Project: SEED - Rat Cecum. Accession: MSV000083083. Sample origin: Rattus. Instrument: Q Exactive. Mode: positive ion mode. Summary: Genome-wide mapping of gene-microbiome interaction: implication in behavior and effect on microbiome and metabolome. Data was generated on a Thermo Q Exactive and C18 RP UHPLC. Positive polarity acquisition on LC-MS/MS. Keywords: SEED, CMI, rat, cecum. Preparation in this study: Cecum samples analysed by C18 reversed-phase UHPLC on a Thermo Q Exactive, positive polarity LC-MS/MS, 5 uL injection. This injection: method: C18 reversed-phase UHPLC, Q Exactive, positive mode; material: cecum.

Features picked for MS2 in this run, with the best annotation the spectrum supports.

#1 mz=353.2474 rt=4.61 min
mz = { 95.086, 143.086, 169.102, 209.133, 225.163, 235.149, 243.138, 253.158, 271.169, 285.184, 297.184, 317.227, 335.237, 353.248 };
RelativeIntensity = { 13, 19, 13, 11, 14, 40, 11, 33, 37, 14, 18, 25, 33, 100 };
label = ["C7H11+", "C11H11+", "C13H13+", "C16H17+", "C17H21+", "C18H19+", "C16H19O2+", "C18H21O+", "C18H23O2+ (C6H10 lost)", "C19H25O2+ (C5H8 lost)", "C20H25O2+ (C4H8 lost)", "C24H29+ (2 H2O lost)", "C24H31O+ (H2O lost)", "C24H33O2+ (precursor)"]
Assignment: The ion is C24H33O2+. Likely class: Steroids and steroid derivatives. Confidence 0.99.

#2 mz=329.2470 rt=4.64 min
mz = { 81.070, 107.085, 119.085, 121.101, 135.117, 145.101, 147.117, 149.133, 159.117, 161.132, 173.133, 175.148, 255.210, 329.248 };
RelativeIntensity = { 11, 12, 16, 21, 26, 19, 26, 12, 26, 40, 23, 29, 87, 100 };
label = ["C6H9+", "C8H11+", "C9H11+", "C9H13+", "C10H15+", "C11H13+", "C11H15+", "C11H17+", "C12H15+", "C12H17+", "C13H17+", "C13H19+", "C19H27+ (C3H6O2 lost)", "C22H33O2+ (precursor)"]
Assignment: The ion is C22H33O2+. Likely class: Steroids and steroid derivatives. Confidence 1.00.

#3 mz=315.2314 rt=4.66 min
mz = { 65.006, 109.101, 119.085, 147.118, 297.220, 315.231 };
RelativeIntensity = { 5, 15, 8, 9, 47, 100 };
label = ["", "C8H13+", "C9H11+", "C11H15+", "C21H29O+ (H2O lost)", "C21H31O2+ (precursor)"]
Assignment: C21H31O2+; most likely C21H30O2 as [M+H]+. No structure assigned. Likely class: Steroids and steroid derivatives. Confidence 0.83.
Ranked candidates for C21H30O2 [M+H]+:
37% 16-Dehydropregnenolone, CC(=O)C1=CCC2C3CC=C4CC(O)CCC4(C)C3CCC12C
13% CC=C1C(=O)CC2C3CC=C4CC(O)CCC4(C)C3CCC12C
6% COC1=CC2=CCC3C4CCC(=O)C4(C)CCC3C2(C)CC1C
44% something else

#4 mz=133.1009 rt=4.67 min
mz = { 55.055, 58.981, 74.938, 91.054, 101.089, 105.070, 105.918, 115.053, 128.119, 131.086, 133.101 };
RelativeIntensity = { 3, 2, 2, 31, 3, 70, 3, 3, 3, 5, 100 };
label = ["C4H7+ (C6H6 lost)", "", "", "C7H7+ (C3H6 lost)", "", "C8H9+ (C2H4 lost)", "", "", "", "", "C10H13+ (precursor)"]
Assignment: The ion is C10H13+. Confidence 1.00.

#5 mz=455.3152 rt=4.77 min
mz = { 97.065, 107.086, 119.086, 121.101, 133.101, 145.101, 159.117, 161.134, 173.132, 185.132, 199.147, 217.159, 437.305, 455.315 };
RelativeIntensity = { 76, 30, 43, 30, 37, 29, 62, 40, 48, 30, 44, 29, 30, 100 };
label = ["C6H9O+", "C8H11+", "C9H11+", "C9H13+", "C10H13+", "C11H13+", "C12H15+", "", "C13H17+", "C14H17+", "C15H19+", "C15H21O+", "C29H41O3+ (H2O lost)", "C29H43O4+ (precursor)"]
Assignment: Level 3: related to the [M+H-H2O]+ ion of enoxolone, CC1(C(=O)O)CCC2(C)CCC3(C)C(=CC(=O)C4C5(C)CCC(O)C(C)(C)C5CCC43C)C2C1, with +O -CH2 (+1.9793 Da). (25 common, 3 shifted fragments) Ion formula C29H43O4+. Treat the relationship as a lead only.
